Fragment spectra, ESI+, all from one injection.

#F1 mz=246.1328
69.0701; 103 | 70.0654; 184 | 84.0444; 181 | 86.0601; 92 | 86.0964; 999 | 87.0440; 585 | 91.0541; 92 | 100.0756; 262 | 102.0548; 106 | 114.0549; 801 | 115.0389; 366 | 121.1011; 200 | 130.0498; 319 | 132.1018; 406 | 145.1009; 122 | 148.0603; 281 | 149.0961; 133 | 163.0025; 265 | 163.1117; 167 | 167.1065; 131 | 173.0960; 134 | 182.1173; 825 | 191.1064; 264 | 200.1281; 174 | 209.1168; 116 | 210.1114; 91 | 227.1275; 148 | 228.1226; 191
Ion C11H20NO5+, likely [M+H]+ of C11H19NO5; structure open. Class: Carboxylic acids and derivatives. Confidence 0.99. tR 162 s.
Candidates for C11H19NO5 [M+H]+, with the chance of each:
2-(4-carboxybutanoylamino)-3-methylpentanoic acid, CCC(C)C(NC(=O)CCCC(=O)O)C(=O)O: 16%
something else: 84%
Assigned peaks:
m/z 228.1226 C11H18NO4+ (loss of H2O)
m/z 210.1114 C11H16NO3+ (loss of 2 H2O)
m/z 200.1281 C10H18NO3+ (loss of CH2O2)
m/z 182.1173 C10H16NO2+ (loss of CH2O2 + H2O)
m/z 167.1065 C10H15O2+ (loss of CH5NO3)
m/z 149.0961 C10H13O+ (loss of CH7NO4)
m/z 148.0603 C5H10NO4+ (loss of C6H10O)
m/z 132.1018 C6H14NO2+
m/z 130.0498 C5H8NO3+
m/z 121.1011 C9H13+
m/z 115.0389 C5H7O3+
m/z 114.0549 C5H8NO2+
m/z 102.0548 C4H8NO2+
m/z 100.0756 C5H10NO+
m/z 91.0541 C7H7+
m/z 87.0440 C4H7O2+
m/z 86.0964 C5H12N+
m/z 86.0601 C4H8NO+
m/z 84.0444 C4H6NO+
m/z 70.0654 C4H8N+
m/z 69.0701 C5H9+

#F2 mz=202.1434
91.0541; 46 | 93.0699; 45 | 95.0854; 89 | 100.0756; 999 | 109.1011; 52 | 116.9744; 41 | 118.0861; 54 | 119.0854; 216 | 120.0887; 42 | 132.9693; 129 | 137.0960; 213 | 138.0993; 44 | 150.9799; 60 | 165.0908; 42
Ion C10H20NO3+, likely [M+H]+ of C10H19NO3; structure open. Confidence 0.95. tR 163 s.
Assigned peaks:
m/z 137.0960 C9H13O+ (loss of CH7NO2)
m/z 119.0854 C9H11+ (loss of CH9NO3)
m/z 118.0861 C5H12NO2+ (loss of C5H8O)
m/z 109.1011 C8H13+ (loss of C2H7NO3)
m/z 100.0756 C5H10NO+
m/z 95.0854 C7H11+
m/z 93.0699 C7H9+
m/z 91.0541 C7H7+

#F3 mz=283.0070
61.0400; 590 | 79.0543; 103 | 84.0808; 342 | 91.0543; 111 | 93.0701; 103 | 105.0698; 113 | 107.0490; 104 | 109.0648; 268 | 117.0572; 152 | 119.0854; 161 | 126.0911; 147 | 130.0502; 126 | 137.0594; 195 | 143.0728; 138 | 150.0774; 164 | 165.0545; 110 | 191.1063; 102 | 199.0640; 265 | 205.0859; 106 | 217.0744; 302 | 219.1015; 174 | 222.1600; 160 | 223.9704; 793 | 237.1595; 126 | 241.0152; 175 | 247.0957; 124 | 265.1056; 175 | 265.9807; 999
Ion C11H12BrN2O2+, likely [M+H]+ of C11H11BrN2O2; structure open. Confidence 0.94. tR 165 s.
Candidates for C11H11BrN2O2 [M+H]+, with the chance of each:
5-Bromo-tryptophan, NC(Cc1c[nH]c2ccc(Br)cc12)C(=O)O: 26%
2-amino-3-(6-bromo-1H-indol-3-yl)propanoic acid, NC(Cc1c[nH]c2cc(Br)ccc12)C(=O)O: 5%
something else: 69%
Assigned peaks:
m/z 265.9807 C11H9BrNO2+ (loss of NH3)
m/z 223.9704 C9H7BrNO+ (loss of C2H5NO)
m/z 143.0728 C10H9N+•
m/z 137.0594 C8H9O2+
m/z 119.0854 C9H11+
m/z 117.0572 C8H7N+•
m/z 109.0648 C7H9O+
m/z 107.0490 C7H7O+
m/z 105.0698 C8H9+
m/z 93.0701 C7H9+
m/z 91.0543 C7H7+
m/z 84.0808 C5H10N+
m/z 79.0543 C6H7+

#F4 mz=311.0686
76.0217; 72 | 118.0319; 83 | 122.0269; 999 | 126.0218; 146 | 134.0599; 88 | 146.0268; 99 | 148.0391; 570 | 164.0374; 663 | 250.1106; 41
Ion C13H15N2O5S+, likely [M+H]+ of C13H14N2O5S; structure open. Class: Carboxylic acids and derivatives. Confidence 0.97. tR 166 s.
Assigned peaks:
m/z 164.0374 C5H10NO3S+
m/z 148.0391 C8H6NO2+
m/z 146.0268 C5H8NO2S+
m/z 134.0599 C8H8NO+
m/z 126.0218 C2H8NO3S+
m/z 122.0269 C3H8NO2S+
m/z 118.0319 C4H8NOS+
m/z 76.0217 C2H6NS+

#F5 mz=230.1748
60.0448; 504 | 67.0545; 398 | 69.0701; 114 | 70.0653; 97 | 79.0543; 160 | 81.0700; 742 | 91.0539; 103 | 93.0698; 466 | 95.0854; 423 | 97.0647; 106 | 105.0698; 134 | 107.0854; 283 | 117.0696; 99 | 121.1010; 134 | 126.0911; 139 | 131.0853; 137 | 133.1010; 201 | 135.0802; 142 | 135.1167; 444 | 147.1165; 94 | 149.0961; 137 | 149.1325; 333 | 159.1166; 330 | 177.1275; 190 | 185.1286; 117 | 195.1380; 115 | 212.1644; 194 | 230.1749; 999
The ion is C12H24NO3+. Confidence 1.00. tR 168 s.
Assigned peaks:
m/z 230.1749 C12H24NO3+ (precursor)
m/z 212.1644 C12H22NO2+ (loss of H2O)
m/z 195.1380 C12H19O2+ (loss of H2O + NH3)
m/z 177.1275 C12H17O+ (loss of 2 H2O + NH3)
m/z 159.1166 C12H15+ (loss of H9NO3)
m/z 149.1325 C11H17+ (loss of CH7NO3)
m/z 149.0961 C10H13O+ (loss of C2H11NO2)
m/z 147.1165 C11H15+ (loss of CH9NO3)
m/z 135.1167 C10H15+ (loss of C2H9NO3)
m/z 135.0802 C9H11O+ (loss of C3H13NO2)
m/z 133.1010 C10H13+ (loss of C2H11NO3)
m/z 131.0853 C10H11+ (loss of C2H13NO3)
m/z 121.1010 C9H13+
m/z 117.0696 C9H9+
m/z 107.0854 C8H11+
m/z 105.0698 C8H9+
m/z 97.0647 C6H9O+
m/z 95.0854 C7H11+
m/z 93.0698 C7H9+
m/z 91.0539 C7H7+
m/z 81.0700 C6H9+
m/z 79.0543 C6H7+
m/z 69.0701 C5H9+
m/z 67.0545 C5H7+

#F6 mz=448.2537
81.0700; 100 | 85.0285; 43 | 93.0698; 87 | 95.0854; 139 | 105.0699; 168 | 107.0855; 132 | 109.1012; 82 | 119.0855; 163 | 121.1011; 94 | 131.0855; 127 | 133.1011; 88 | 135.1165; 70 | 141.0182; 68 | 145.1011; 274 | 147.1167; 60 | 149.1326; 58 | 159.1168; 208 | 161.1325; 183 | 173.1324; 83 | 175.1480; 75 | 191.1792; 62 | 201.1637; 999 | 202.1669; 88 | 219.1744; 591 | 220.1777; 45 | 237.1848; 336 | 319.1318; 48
Ion C21H38NO9+, likely [M+NH4]+ of C21H34O9; structure open. Confidence 0.98. tR 169 s.
Assigned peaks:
m/z 237.1848 C15H25O2+
m/z 219.1744 C15H23O+
m/z 201.1637 C15H21+
m/z 191.1792 C14H23+
m/z 175.1480 C13H19+
m/z 173.1324 C13H17+
m/z 161.1325 C12H17+
m/z 159.1168 C12H15+
m/z 149.1326 C11H17+
m/z 147.1167 C11H15+
m/z 145.1011 C11H13+
m/z 141.0182 C6H5O4+
m/z 135.1165 C10H15+
m/z 133.1011 C10H13+
m/z 131.0855 C10H11+
m/z 121.1011 C9H13+
m/z 119.0855 C9H11+
m/z 109.1012 C8H13+
m/z 107.0855 C8H11+
m/z 105.0699 C8H9+
m/z 95.0854 C7H11+
m/z 93.0698 C7H9+
m/z 85.0285 C4H5O2+
m/z 81.0700 C6H9+

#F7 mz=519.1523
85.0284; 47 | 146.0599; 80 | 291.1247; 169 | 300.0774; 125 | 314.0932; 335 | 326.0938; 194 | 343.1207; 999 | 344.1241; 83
Ion C25H28ClN2O8+, likely [M+H]+ of C25H27ClN2O8; structure open. Class: Organooxygen compounds. Confidence 0.96. tR 172 s.
Assigned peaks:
m/z 343.1207 C19H20ClN2O2+
m/z 326.0938 C19H17ClNO2+
m/z 314.0932 C18H17ClNO2+
m/z 300.0774 C17H15ClNO2+
m/z 291.1247 C16H20ClN2O+
m/z 146.0599 C9H8NO+
m/z 85.0284 C4H5O2+

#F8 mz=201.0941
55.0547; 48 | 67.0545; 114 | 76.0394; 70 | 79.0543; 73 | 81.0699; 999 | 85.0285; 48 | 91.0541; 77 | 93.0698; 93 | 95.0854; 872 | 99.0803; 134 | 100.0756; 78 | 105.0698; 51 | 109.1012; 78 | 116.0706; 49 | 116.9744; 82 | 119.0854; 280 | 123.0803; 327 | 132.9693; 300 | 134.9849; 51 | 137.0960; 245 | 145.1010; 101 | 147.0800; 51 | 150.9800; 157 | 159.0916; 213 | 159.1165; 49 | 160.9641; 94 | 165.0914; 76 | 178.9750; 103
The ion is C10H17O2S+. Confidence 0.96. tR 173 s.
Assigned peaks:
m/z 165.0914 C10H13O2+ (loss of H4S)
m/z 147.0800 C10H11O+ (loss of H6OS)
m/z 137.0960 C9H13O+ (loss of CH4OS)
m/z 123.0803 C8H11O+ (loss of C2H6OS)
m/z 119.0854 C9H11+ (loss of CH6O2S)
m/z 109.1012 C8H13+ (loss of C2H4O2S)
m/z 105.0698 C8H9+ (loss of C2H8O2S)
m/z 99.0803 C6H11O+
m/z 95.0854 C7H11+
m/z 93.0698 C7H9+
m/z 91.0541 C7H7+
m/z 85.0285 C4H5O2+
m/z 81.0699 C6H9+
m/z 79.0543 C6H7+
m/z 67.0545 C5H7+
m/z 55.0547 C4H7+

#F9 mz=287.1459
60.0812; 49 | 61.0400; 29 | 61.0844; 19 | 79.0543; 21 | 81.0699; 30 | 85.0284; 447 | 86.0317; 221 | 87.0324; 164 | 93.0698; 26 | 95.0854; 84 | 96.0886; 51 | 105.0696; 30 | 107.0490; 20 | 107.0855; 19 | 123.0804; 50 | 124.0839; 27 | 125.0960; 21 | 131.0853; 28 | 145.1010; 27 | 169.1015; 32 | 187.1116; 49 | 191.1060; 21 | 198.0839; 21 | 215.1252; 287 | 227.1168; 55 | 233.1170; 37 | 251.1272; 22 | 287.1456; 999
Ion C12H24NaO6+, likely [M+Na]+ of C12H24O6; structure open. Confidence 0.95. tR 174 s.
Candidates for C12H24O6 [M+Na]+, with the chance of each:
3-[2-[2-(2-propoxyethoxy)ethoxy]ethoxy]propanoic acid, CCCOCCOCCOCCOCCC(=O)O: 11%
2-hexoxy-6-(hydroxymethyl)oxane-3,4,5-triol, CCCCCCOC1OC(CO)C(O)C(O)C1O: 4%
something else: 85%
Assigned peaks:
m/z 287.1456 C12H24NaO6+ (precursor)
m/z 215.1252 C9H20NaO4+ (loss of C3H4O2)
m/z 191.1060 C12H15O2+ (loss of H9NaO4)
m/z 145.1010 C11H13+
m/z 131.0853 C10H11+
m/z 125.0960 C8H13O+
m/z 123.0804 C8H11O+
m/z 107.0855 C8H11+
m/z 107.0490 C7H7O+
m/z 105.0696 C8H9+
m/z 95.0854 C7H11+
m/z 93.0698 C7H9+
m/z 85.0284 C4H5O2+
m/z 81.0699 C6H9+
m/z 79.0543 C6H7+

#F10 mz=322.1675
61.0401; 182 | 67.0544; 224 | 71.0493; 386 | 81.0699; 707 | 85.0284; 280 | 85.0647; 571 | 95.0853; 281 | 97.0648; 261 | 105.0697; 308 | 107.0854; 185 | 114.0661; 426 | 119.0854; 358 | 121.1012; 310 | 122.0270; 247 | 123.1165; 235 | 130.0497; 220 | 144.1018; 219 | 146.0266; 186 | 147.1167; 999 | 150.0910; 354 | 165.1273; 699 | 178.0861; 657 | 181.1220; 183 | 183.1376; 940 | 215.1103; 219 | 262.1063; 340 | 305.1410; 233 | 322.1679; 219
Ion C14H28NO5S+, likely [M+H]+ of C14H27NO5S; structure open. Class: Carboxylic acids and derivatives. Confidence 0.94. tR 175 s.
Assigned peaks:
m/z 322.1679 C14H28NO5S+ (precursor)
m/z 305.1410 C14H25O5S+ (loss of NH3)
m/z 215.1103 C11H19O2S+
m/z 183.1376 C11H19O2+
m/z 181.1220 C11H17O2+
m/z 165.1273 C11H17O+
m/z 150.0910 C9H12NO+
m/z 147.1167 C11H15+
m/z 146.0266 C5H8NO2S+
m/z 144.1018 C7H14NO2+
m/z 130.0497 C5H8NO3+
m/z 123.1165 C9H15+
m/z 122.0270 C3H8NO2S+
m/z 121.1012 C9H13+
m/z 119.0854 C9H11+
m/z 107.0854 C8H11+
m/z 105.0697 C8H9+
m/z 97.0648 C6H9O+
m/z 95.0853 C7H11+
m/z 85.0647 C5H9O+
m/z 85.0284 C4H5O2+
m/z 81.0699 C6H9+
m/z 71.0493 C4H7O+
m/z 67.0544 C5H7+

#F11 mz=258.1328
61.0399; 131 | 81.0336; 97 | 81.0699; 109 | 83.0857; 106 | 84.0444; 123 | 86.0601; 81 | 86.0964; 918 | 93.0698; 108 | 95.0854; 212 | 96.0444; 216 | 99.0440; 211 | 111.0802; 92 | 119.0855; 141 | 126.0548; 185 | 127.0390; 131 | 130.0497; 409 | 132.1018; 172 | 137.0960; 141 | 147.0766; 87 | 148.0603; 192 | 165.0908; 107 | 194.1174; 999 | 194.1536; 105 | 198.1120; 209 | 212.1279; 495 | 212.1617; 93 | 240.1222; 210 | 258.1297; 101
Ion C12H20NO5+, likely [M+H]+ of C12H19NO5; structure open. Class: Carboxylic acids and derivatives. Confidence 0.98. tR 180 s.
Candidates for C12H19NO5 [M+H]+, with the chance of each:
2-[[(E)-hept-2-enoyl]amino]pentanedioic acid, CCCCC=CC(=O)NC(CCC(=O)O)C(=O)O: 18%
CCC(C)C(NC(=O)CC=CCC(=O)O)C(=O)O (in silico): 3%
something else: 79%
Assigned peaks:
m/z 240.1222 C12H18NO4+ (loss of H2O)
m/z 212.1279 C11H18NO3+ (loss of CH2O2)
m/z 198.1120 C10H16NO3+ (loss of C2H4O2)
m/z 194.1174 C11H16NO2+ (loss of CH2O2 + H2O)
m/z 165.0908 C10H13O2+ (loss of C2H7NO3)
m/z 148.0603 C5H10NO4+
m/z 137.0960 C9H13O+
m/z 132.1018 C6H14NO2+
m/z 130.0497 C5H8NO3+
m/z 127.0390 C6H7O3+
m/z 126.0548 C6H8NO2+
m/z 119.0855 C9H11+
m/z 111.0802 C7H11O+
m/z 99.0440 C5H7O2+
m/z 96.0444 C5H6NO+
m/z 95.0854 C7H11+
m/z 93.0698 C7H9+
m/z 86.0964 C5H12N+
m/z 86.0601 C4H8NO+
m/z 84.0444 C4H6NO+
m/z 83.0857 C6H11+
m/z 81.0699 C6H9+
m/z 81.0336 C5H5O+

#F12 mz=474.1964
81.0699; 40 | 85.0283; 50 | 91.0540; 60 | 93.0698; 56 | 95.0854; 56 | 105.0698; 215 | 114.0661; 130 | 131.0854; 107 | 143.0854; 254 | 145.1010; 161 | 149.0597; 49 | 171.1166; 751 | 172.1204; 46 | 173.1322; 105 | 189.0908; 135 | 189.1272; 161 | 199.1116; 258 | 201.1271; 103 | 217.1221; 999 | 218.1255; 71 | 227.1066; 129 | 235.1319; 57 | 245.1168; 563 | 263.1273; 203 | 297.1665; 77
Level 3: related to the [M+NH4]+ ion of Ainsliaside B, C=C1C(=O)OC2C=C(C)CCC=C(C(=O)OC3OC(CO)C(O)C(O)C3O)CCC12, with +O2 (+31.9898 Da). 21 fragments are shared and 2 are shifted. So [M+NH4]+ of C21H28O11. Suggests two more oxygens. The link is tentative. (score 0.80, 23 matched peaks). tR 180 s.
Assigned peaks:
m/z 245.1168 C15H17O3+
m/z 227.1066 C15H15O2+
m/z 217.1221 C14H17O2+
m/z 201.1271 C14H17O+
m/z 199.1116 C14H15O+
m/z 189.1272 C13H17O+
m/z 189.0908 C12H13O2+
m/z 173.1322 C13H17+
m/z 171.1166 C13H15+
m/z 149.0597 C9H9O2+
m/z 145.1010 C11H13+
m/z 143.0854 C11H11+
m/z 131.0854 C10H11+
m/z 105.0698 C8H9+
m/z 93.0698 C7H9+
m/z 91.0540 C7H7+
m/z 85.0283 C4H5O2+
m/z 81.0699 C6H9+

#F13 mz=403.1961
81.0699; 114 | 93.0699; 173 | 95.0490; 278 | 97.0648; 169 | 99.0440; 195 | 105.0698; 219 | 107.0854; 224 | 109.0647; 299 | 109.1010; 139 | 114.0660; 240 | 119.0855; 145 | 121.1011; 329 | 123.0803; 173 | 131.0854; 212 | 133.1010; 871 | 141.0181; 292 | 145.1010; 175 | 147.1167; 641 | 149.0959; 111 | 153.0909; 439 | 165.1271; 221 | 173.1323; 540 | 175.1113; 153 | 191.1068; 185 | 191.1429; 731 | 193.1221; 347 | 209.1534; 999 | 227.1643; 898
Ion C19H31O9+, likely [M+H]+ of C19H30O9; structure open. Confidence 0.74. tR 181 s.
Assigned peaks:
m/z 227.1643 C13H23O3+
m/z 209.1534 C13H21O2+
m/z 193.1221 C12H17O2+
m/z 191.1429 C13H19O+
m/z 191.1068 C12H15O2+
m/z 175.1113 C12H15O+
m/z 173.1323 C13H17+
m/z 165.1271 C11H17O+
m/z 153.0909 C9H13O2+
m/z 149.0959 C10H13O+
m/z 147.1167 C11H15+
m/z 145.1010 C11H13+
m/z 141.0181 C6H5O4+
m/z 133.1010 C10H13+
m/z 131.0854 C10H11+
m/z 123.0803 C8H11O+
m/z 121.1011 C9H13+
m/z 119.0855 C9H11+
m/z 109.1010 C8H13+
m/z 109.0647 C7H9O+
m/z 107.0854 C8H11+
m/z 105.0698 C8H9+
m/z 99.0440 C5H7O2+
m/z 97.0648 C6H9O+
m/z 95.0490 C6H7O+
m/z 93.0699 C7H9+
m/z 81.0699 C6H9+

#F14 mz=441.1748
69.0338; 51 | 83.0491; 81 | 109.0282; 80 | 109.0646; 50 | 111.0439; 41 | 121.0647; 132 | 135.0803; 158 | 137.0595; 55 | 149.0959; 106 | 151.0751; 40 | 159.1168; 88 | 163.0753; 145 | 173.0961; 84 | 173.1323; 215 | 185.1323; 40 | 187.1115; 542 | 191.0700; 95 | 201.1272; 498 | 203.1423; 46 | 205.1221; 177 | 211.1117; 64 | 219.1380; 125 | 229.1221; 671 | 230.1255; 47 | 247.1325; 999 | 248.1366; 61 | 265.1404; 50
Ion C21H29O10+, likely [M+H]+ of C21H28O10; structure open. Confidence 0.98. tR 181 s.
Assigned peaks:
m/z 247.1325 C15H19O3+
m/z 229.1221 C15H17O2+
m/z 219.1380 C14H19O2+
m/z 211.1117 C15H15O+
m/z 205.1221 C13H17O2+
m/z 203.1423 C14H19O+
m/z 201.1272 C14H17O+
m/z 191.0700 C11H11O3+
m/z 187.1115 C13H15O+
m/z 185.1323 C14H17+
m/z 173.1323 C13H17+
m/z 173.0961 C12H13O+
m/z 163.0753 C10H11O2+
m/z 159.1168 C12H15+
m/z 151.0751 C9H11O2+
m/z 149.0959 C10H13O+
m/z 137.0595 C8H9O2+
m/z 135.0803 C9H11O+
m/z 121.0647 C8H9O+
m/z 111.0439 C6H7O2+
m/z 109.0646 C7H9O+
m/z 109.0282 C6H5O2+
m/z 83.0491 C5H7O+
m/z 69.0338 C4H5O+

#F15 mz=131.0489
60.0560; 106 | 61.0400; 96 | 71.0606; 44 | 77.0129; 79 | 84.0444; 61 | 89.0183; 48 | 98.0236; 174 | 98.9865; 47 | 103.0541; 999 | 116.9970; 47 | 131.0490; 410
The ion is C9H7O+. Confidence 0.94. tR 182 s.
Candidates, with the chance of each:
Indenone, O=C1C=Cc2ccccc21 as [M+H]+: 5%
Cinnamic acid, O=C(O)C=Cc1ccccc1 as [M+H-H2O]+: 5%
something else: 90%
Assigned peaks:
m/z 131.0490 C9H7O+ (precursor)
m/z 103.0541 C8H7+ (loss of CO)

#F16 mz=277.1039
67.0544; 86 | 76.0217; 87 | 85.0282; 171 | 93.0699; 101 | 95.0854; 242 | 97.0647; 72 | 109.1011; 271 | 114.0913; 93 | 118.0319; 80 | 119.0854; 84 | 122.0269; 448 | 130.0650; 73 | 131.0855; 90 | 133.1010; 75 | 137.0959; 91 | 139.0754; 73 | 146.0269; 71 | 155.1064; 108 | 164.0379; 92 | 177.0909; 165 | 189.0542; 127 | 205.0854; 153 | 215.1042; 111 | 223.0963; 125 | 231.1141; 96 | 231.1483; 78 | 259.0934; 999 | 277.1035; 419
Ion C13H18NaO5+, likely [M+Na]+ of C13H18O5; structure open. Confidence 0.96. tR 182 s.
Assigned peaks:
m/z 277.1035 C13H18NaO5+ (precursor)
m/z 259.0934 C13H16NaO4+ (loss of H2O)
m/z 223.0963 C12H15O4+ (loss of CH3NaO)
m/z 215.1042 C12H16NaO2+ (loss of CH2O3)
m/z 205.0854 C12H13O3+ (loss of CH5NaO2)
m/z 189.0542 C11H9O3+ (loss of C2H9NaO2)
m/z 177.0909 C11H13O2+
m/z 155.1064 C9H15O2+
m/z 139.0754 C8H11O2+
m/z 137.0959 C9H13O+
m/z 133.1010 C10H13+
m/z 131.0855 C10H11+
m/z 119.0854 C9H11+
m/z 109.1011 C8H13+
m/z 97.0647 C6H9O+
m/z 95.0854 C7H11+
m/z 93.0699 C7H9+
m/z 85.0282 C4H5O2+
m/z 67.0544 C5H7+

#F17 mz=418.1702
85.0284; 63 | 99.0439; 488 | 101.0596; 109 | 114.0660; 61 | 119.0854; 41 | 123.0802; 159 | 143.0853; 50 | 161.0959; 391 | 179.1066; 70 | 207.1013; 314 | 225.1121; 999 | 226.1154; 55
Ion C18H28NO10+, likely [M+NH4]+ of C18H24O10; structure open. Confidence 0.92. tR 185 s.
Assigned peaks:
m/z 225.1121 C12H17O4+
m/z 207.1013 C12H15O3+
m/z 179.1066 C11H15O2+
m/z 161.0959 C11H13O+
m/z 143.0853 C11H11+
m/z 123.0802 C8H11O+
m/z 119.0854 C9H11+
m/z 101.0596 C5H9O2+
m/z 99.0439 C5H7O2+
m/z 85.0284 C4H5O2+

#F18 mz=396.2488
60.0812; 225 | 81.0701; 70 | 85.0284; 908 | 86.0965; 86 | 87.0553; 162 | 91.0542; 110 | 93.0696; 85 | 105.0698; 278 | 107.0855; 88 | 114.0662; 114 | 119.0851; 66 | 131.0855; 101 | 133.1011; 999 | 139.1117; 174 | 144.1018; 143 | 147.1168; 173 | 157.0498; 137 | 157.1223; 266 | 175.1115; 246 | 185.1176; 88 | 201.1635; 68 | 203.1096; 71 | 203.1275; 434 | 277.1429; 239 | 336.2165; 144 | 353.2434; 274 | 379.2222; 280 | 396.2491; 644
Best formula C20H33N3O5 as [M+H]+; not identified further. tR 186 s.
Assigned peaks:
m/z 396.2491 C20H34N3O5+ (precursor)
m/z 379.2222 C20H31N2O5+ (loss of NH3)
m/z 353.2434 C19H33N2O4+ (loss of HNCO)
m/z 336.2165 C19H30NO4+ (loss of CH4N2O)
m/z 277.1429 C16H21O4+
m/z 203.1275 C10H19O4+
m/z 201.1635 C15H21+
m/z 185.1176 C10H17O3+
m/z 175.1115 C12H15O+
m/z 157.1223 C9H17O2+
m/z 157.0498 C7H9O4+
m/z 147.1168 C11H15+
m/z 144.1018 C7H14NO2+
m/z 139.1117 C9H15O+
m/z 133.1011 C10H13+
m/z 131.0855 C10H11+
m/z 119.0851 C9H11+
m/z 114.0662 C4H8N3O+
m/z 107.0855 C8H11+
m/z 105.0698 C8H9+
m/z 93.0696 C7H9+
m/z 91.0542 C7H7+
m/z 87.0553 C3H7N2O+
m/z 86.0965 C5H12N+
m/z 85.0284 C4H5O2+
m/z 81.0701 C6H9+
m/z 60.0812 C3H10N+

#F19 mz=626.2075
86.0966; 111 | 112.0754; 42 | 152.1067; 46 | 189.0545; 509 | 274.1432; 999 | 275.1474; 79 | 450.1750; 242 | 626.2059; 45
Ion C28H36NO15+, likely [M+H]+ of C28H35NO15; structure open. Confidence 0.96. tR 187 s.
Assigned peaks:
m/z 626.2059 C28H36NO15+ (precursor)
m/z 450.1750 C22H28NO9+
m/z 274.1432 C16H20NO3+
m/z 189.0545 C11H9O3+
m/z 152.1067 C9H14NO+
m/z 112.0754 C6H10NO+
m/z 86.0966 C5H12N+

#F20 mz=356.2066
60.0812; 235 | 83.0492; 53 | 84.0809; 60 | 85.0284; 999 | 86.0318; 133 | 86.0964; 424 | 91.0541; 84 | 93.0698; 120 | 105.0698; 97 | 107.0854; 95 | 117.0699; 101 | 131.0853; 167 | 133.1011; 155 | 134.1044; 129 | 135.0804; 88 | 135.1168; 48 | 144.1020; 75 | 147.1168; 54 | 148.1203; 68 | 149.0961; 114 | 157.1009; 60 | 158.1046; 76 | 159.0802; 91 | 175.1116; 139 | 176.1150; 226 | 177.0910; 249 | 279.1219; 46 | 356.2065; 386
Fragments are those of a acylcarnitine. Mass fits CAR 11:3;O2, C18H29NO6, as [M+H]+. tR 188 s.
Assigned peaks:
m/z 356.2065 C18H30NO6+ (precursor)
m/z 279.1219 C15H19O5+ (loss of C3H11NO)
m/z 177.0910 C11H13O2+
m/z 175.1116 C12H15O+
m/z 159.0802 C11H11O+
m/z 157.1009 C12H13+
m/z 149.0961 C10H13O+
m/z 147.1168 C11H15+
m/z 144.1020 C7H14NO2+
m/z 135.1168 C10H15+
m/z 135.0804 C9H11O+
m/z 133.1011 C10H13+
m/z 131.0853 C10H11+
m/z 117.0699 C9H9+
m/z 107.0854 C8H11+
m/z 105.0698 C8H9+
m/z 93.0698 C7H9+
m/z 91.0541 C7H7+
m/z 86.0964 C5H12N+
m/z 85.0284 C4H5O2+
m/z 84.0809 C5H10N+
m/z 83.0492 C5H7O+
m/z 60.0812 C3H10N+

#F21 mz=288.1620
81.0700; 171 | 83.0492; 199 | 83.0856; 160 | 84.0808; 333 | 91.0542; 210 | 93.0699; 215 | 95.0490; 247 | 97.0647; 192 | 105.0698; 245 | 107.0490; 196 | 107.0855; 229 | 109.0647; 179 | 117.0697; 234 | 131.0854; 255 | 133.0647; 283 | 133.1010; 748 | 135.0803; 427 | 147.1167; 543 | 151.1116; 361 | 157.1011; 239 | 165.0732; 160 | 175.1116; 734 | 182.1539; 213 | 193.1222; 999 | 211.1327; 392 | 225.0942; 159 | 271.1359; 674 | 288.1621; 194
Formula only (level 4): ion C14H26NO3S+; adduct uncertain. tR 189 s.
Assigned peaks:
m/z 288.1621 C14H26NO3S+ (precursor)
m/z 271.1359 C14H23O3S+ (loss of NH3)
m/z 225.0942 C12H17O2S+ (loss of C2H9NO)
m/z 211.1327 C12H19O3+ (loss of C2H7NS)
m/z 193.1222 C12H17O2+ (loss of C2H9NOS)
m/z 182.1539 C11H20NO+
m/z 175.1116 C12H15O+
m/z 157.1011 C12H13+
m/z 151.1116 C10H15O+
m/z 147.1167 C11H15+
m/z 135.0803 C9H11O+
m/z 133.1010 C10H13+
m/z 133.0647 C9H9O+
m/z 131.0854 C10H11+
m/z 117.0697 C9H9+
m/z 109.0647 C7H9O+
m/z 107.0855 C8H11+
m/z 107.0490 C7H7O+
m/z 105.0698 C8H9+
m/z 97.0647 C6H9O+
m/z 95.0490 C6H7O+
m/z 93.0699 C7H9+
m/z 91.0542 C7H7+
m/z 84.0808 C5H10N+
m/z 83.0856 C6H11+
m/z 83.0492 C5H7O+
m/z 81.0700 C6H9+

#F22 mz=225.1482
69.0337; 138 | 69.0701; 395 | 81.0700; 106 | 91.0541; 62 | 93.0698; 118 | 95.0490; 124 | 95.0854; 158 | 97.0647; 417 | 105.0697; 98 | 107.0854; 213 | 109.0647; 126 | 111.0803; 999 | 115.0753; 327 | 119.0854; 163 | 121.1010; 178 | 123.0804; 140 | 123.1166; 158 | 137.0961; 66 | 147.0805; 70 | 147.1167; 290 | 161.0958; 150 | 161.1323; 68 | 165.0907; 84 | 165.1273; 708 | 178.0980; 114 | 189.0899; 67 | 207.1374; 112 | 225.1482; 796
The ion is C13H21O3+. Confidence 0.99. tR 196 s.
Assigned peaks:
m/z 225.1482 C13H21O3+ (precursor)
m/z 207.1374 C13H19O2+ (loss of H2O)
m/z 178.0980 C11H14O2+•
m/z 165.1273 C11H17O+ (loss of C2H4O2)
m/z 165.0907 C10H13O2+ (loss of C3H8O)
m/z 161.1323 C12H17+ (loss of CH2O2 + H2O)
m/z 161.0958 C11H13O+ (loss of C2H8O2)
m/z 147.1167 C11H15+ (loss of C2H6O3)
m/z 147.0805 C10H11O+ (loss of C3H10O2)
m/z 137.0961 C9H13O+ (loss of C4H8O2)
m/z 123.1166 C9H15+
m/z 123.0804 C8H11O+
m/z 121.1010 C9H13+
m/z 119.0854 C9H11+
m/z 115.0753 C6H11O2+
m/z 111.0803 C7H11O+
m/z 109.0647 C7H9O+
m/z 107.0854 C8H11+
m/z 105.0697 C8H9+
m/z 97.0647 C6H9O+
m/z 95.0854 C7H11+
m/z 95.0490 C6H7O+
m/z 93.0698 C7H9+
m/z 91.0541 C7H7+
m/z 81.0700 C6H9+
m/z 69.0701 C5H9+
m/z 69.0337 C4H5O+

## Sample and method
Organism or sample type: Homo sapiens
Instrument: Q Exactive
Run details: clinical group: no diabetes, overweight; method: C18 RP-UHPLC, positive mode, Q Exactive; material: urine
Project: IIN - Seed Urine Data
Repository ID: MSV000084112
